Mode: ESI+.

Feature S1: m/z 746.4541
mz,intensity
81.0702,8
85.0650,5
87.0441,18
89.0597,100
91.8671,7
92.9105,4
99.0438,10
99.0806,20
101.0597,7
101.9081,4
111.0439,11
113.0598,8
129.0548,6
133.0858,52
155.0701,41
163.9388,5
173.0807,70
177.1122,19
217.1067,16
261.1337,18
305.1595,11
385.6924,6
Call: Ion C34H68NO16+, likely [M+NH4]+ of C34H64O16; structure open. Estimated probability 0.96. tR 275 s.
Annotated peaks: 81.0702: C6H9+; 85.0650: C5H9O+; 87.0441: C4H7O2+; 89.0597: C4H9O2+; 99.0438: C5H7O2+; 99.0806: C6H11O+; 101.0597: C5H9O2+; 111.0439: C6H7O2+; 113.0598: C6H9O2+; 129.0548: C6H9O3+; 133.0858: C6H13O3+; 155.0701: C8H11O3+; 173.0807: C8H13O4+; 177.1122: C8H17O4+; 217.1067: C10H17O5+; 261.1337: C12H21O6+; 305.1595: C14H25O7+

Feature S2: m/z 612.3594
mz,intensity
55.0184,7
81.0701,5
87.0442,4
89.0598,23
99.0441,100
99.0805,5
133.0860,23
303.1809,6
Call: Ion C28H54NO13+, likely [M+NH4]+ of C28H50O13; structure open. Likely class: Carboxylic acids and derivatives. Estimated probability 0.97. tR 287 s.
Annotated peaks: 55.0184: C3H3O+; 81.0701: C6H9+; 87.0442: C4H7O2+; 89.0598: C4H9O2+; 99.0441: C5H7O2+; 99.0805: C6H11O+; 133.0860: C6H13O3+; 303.1809: C15H27O6+

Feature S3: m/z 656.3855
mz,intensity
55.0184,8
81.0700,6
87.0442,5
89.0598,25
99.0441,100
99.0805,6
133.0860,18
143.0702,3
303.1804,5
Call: Ion C30H58NO14+, likely [M+NH4]+ of C30H54O14; structure open. Likely class: Carboxylic acids and derivatives. Estimated probability 0.98. tR 288 s.
Annotated peaks: 55.0184: C3H3O+; 81.0700: C6H9+; 87.0442: C4H7O2+; 89.0598: C4H9O2+; 99.0441: C5H7O2+; 99.0805: C6H11O+; 133.0860: C6H13O3+; 303.1804: C15H27O6+

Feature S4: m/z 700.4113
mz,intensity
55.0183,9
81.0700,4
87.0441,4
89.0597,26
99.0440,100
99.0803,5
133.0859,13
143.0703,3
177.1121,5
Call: Ion C32H62NO15+, likely [M+NH4]+ of C32H58O15; structure open. Likely class: Carboxylic acids and derivatives. Estimated probability 0.99. tR 290 s.
Annotated peaks: 55.0183: C3H3O+; 81.0700: C6H9+; 87.0441: C4H7O2+; 89.0597: C4H9O2+; 99.0440: C5H7O2+; 99.0803: C6H11O+; 133.0859: C6H13O3+; 177.1121: C8H17O4+

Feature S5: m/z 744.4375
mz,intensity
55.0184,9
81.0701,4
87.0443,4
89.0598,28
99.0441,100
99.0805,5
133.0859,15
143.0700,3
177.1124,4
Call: Ion C34H66NO16+, likely [M+NH4]+ of C34H62O16; structure open. Estimated probability 0.99. tR 291 s.
Annotated peaks: 55.0184: C3H3O+; 87.0443: C4H7O2+; 89.0598: C4H9O2+; 99.0441: C5H7O2+; 99.0805: C6H11O+; 133.0859: C6H13O3+

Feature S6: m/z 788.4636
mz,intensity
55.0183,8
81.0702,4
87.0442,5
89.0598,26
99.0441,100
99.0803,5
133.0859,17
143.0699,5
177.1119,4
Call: Ion C36H70NO17+, likely [M+NH4]+ of C36H66O17; structure open. Estimated probability 0.95. tR 292 s.
Annotated peaks: 55.0183: C3H3O+; 87.0442: C4H7O2+; 89.0598: C4H9O2+; 99.0441: C5H7O2+; 99.0803: C6H11O+; 133.0859: C6H13O3+; 143.0699: C7H11O3+

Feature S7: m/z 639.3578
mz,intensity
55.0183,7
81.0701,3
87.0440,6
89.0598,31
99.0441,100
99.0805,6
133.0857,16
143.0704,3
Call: Composition C30H55O14+; not identified further. Another ion of the same compound would help confirm this. Estimated probability 0.91. tR 293 s.
Annotated peaks: 55.0183: C3H3O+; 87.0440: C4H7O2+; 89.0598: C4H9O2+; 99.0441: C5H7O2+; 99.0805: C6H11O+; 133.0857: C6H13O3+

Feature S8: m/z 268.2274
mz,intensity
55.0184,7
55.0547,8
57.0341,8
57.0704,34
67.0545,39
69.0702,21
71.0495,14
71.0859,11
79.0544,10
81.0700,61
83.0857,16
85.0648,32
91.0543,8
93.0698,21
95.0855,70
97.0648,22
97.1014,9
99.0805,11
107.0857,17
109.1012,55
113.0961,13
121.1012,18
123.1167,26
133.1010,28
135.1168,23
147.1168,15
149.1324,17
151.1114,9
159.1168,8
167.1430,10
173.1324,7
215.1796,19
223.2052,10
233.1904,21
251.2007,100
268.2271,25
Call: Composition C16H30NO2+; not identified further. Estimated probability 0.97. tR 326 s.
Annotated peaks: 55.0184: C3H3O+; 55.0547: C4H7+; 57.0341: C3H5O+; 57.0704: C4H9+; 67.0545: C5H7+; 69.0702: C5H9+; 71.0495: C4H7O+; 71.0859: C5H11+; 79.0544: C6H7+; 81.0700: C6H9+; 83.0857: C6H11+; 85.0648: C5H9O+; 91.0543: C7H7+; 93.0698: C7H9+; 95.0855: C7H11+; 97.0648: C6H9O+; 97.1014: C7H13+; 99.0805: C6H11O+; 107.0857: C8H11+; 109.1012: C8H13+; 113.0961: C7H13O+; 121.1012: C9H13+; 123.1167: C9H15+; 133.1010: C10H13+; 135.1168: C10H15+; 147.1168: C11H15+; 149.1324: C11H17+; 151.1114: C10H15O+; 167.1430: C11H19O+; 173.1324: C13H17+ (loss of C3H13NO2); 215.1796: C16H23+ (loss of 2 H2O + NH3); 223.2052: C15H27O+ (loss of CH3NO); 233.1904: C16H25O+ (loss of H2O + NH3); 251.2007: C16H27O2+ (loss of NH3); 268.2271: C16H30NO2+ (precursor)

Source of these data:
Source given for the study: environmental samples
Mass spectrometer: Q Exactive
Sample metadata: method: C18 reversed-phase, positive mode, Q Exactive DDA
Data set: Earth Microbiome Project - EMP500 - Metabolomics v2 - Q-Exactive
